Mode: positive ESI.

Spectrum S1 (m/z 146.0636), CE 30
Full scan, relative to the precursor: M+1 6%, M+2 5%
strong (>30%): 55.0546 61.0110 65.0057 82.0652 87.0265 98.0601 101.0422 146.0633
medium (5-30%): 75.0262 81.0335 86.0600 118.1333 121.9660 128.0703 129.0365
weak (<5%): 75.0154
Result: Ion formula C6H12NOS+; adduct and structure open. Class: Sulfoxides. (p = 1.00). Retention 0.8 min.
Fragment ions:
  m/z 55.0546 C4H7+
  m/z 61.0110 C2H5S+
  m/z 65.0057 CH5OS+
  m/z 75.0262 C3H7S+
  m/z 81.0335 C5H5O+
  m/z 82.0652 C5H8N+
  m/z 86.0600 C4H8NO+
  m/z 87.0265 C4H7S+
  m/z 98.0601 C5H8NO+
  m/z 101.0422 C5H9S+
  m/z 129.0365 C6H9OS+
  m/z 146.0633 precursor

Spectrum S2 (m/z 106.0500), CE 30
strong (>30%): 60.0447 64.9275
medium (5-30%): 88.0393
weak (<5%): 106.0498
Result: C3H8NO3+; most likely C3H7NO3 as [M+H]+. No structure assigned. (p = 0.98). Retention 0.8 min.
Possible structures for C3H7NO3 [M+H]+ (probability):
  SERINE, NC(CO)C(=O)O (0.41)
  something else (0.59)
Fragment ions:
  m/z 60.0447 C2H6NO+
  m/z 88.0393 C3H6NO2+
  m/z 106.0498 precursor

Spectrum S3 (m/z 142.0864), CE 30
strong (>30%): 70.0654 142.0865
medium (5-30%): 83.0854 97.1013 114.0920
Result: Ion formula C7H12NO2+; adduct and structure open. (p = 0.99). Retention 0.8 min.
Possible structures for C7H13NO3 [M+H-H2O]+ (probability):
  1-(1-hydroxyethyl)pyrrolidine-2-carboxylic acid, CC(O)N1CCCC1C(=O)O (0.13)
  something else (0.87)
Fragment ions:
  m/z 70.0654 C4H8N+
  m/z 83.0854 C6H11+
  m/z 114.0920 C6H12NO+
  m/z 142.0865 precursor

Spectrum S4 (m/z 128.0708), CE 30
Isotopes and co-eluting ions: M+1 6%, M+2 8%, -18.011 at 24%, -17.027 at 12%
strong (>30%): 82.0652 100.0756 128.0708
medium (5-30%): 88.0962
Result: Ion formula C6H10NO2+; adduct and structure open. (p = 0.98). Retention 0.8 min.
Fragment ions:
  m/z 82.0652 C5H8N+
  m/z 100.0756 C5H10NO+
  m/z 128.0708 precursor

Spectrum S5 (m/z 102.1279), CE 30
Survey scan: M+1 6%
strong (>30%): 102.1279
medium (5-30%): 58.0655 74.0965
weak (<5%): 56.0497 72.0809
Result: C6H16N+; most likely C6H15N as [M+H]+. No structure assigned. Class: Organonitrogen compounds. (p = 0.92). Retention 0.8 min.
Possible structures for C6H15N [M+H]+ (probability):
  Triethylamine, CCN(CC)CC (0.45)
  something else (0.55)
Fragment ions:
  m/z 58.0655 C3H8N+
  m/z 72.0809 C4H10N+
  m/z 74.0965 C4H12N+
  m/z 102.1279 precursor

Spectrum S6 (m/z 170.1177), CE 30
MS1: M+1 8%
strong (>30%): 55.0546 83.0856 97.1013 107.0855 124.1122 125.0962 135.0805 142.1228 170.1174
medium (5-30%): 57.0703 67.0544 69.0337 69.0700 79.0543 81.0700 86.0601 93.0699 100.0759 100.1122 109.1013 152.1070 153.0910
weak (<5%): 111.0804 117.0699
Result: Ion formula C9H16NO2+; adduct and structure open. (p = 1.00). Retention 0.8 min.
Fragment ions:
  m/z 55.0546 C4H7+
  m/z 57.0703 C4H9+
  m/z 67.0544 C5H7+
  m/z 69.0337 C4H5O+
  m/z 69.0700 C5H9+
  m/z 79.0543 C6H7+
  m/z 81.0700 C6H9+
  m/z 83.0856 C6H11+
  m/z 86.0601 C4H8NO+
  m/z 93.0699 C7H9+
  m/z 97.1013 C7H13+
  m/z 100.0759 C5H10NO+
  m/z 100.1122 C6H14N+
  m/z 107.0855 C8H11+
  m/z 109.1013 C8H13+
  m/z 111.0804 C7H11O+
  m/z 117.0699 C9H9+
  m/z 124.1122 C8H14N+
  m/z 125.0962 C8H13O+
  m/z 135.0805 C9H11O+
  m/z 142.1228 C8H16NO+
  m/z 152.1070 C9H14NO+
  m/z 153.0910 C9H13O2+
  m/z 170.1174 precursor

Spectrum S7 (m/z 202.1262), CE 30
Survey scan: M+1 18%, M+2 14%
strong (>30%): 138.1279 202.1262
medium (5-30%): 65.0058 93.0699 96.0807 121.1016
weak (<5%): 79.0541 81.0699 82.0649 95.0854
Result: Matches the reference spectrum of 9-methanesulfinylnonanenitrile. Formula C10H19NOS, ion [M+H]+, structure C(CCCCCCC#N)CS(C)=O. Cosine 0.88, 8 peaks. Retention 0.8 min.
Fragment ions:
  m/z 79.0541 C6H7+
  m/z 81.0699 C6H9+
  m/z 82.0649 C5H8N+ (piece *CCCCC#N)
  m/z 93.0699 C7H9+
  m/z 95.0854 C7H11+
  m/z 96.0807 C6H10N+ (piece *CCCCCC#N)
  m/z 121.1016 C9H13+
  m/z 138.1279 C9H16N+ (piece *CCCCCCCCC#N)
  m/z 202.1262 precursor

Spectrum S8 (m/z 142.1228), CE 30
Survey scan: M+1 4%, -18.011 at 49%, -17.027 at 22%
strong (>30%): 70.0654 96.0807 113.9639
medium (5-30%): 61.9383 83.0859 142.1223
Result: Ion formula C8H16NO+; adduct and structure open. (p = 1.00). Retention 0.8 min.
Possible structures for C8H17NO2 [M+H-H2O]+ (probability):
  Pregabalin, CC(C)CC(CN)CC(=O)O (0.14)
  something else (0.86)
Fragment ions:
  m/z 70.0654 C4H8N+
  m/z 83.0859 C6H11+
  m/z 96.0807 C6H10N+
  m/z 142.1223 precursor

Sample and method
Organism or sample type: Arabidopsis thaliana
MS platform: Thermo Q Exactive HF hybrid Orbitrap
Method: HILIC amide, positive mode
Material: plant tissue
Study: Arabidopsis Nit1 knockout metabolomics
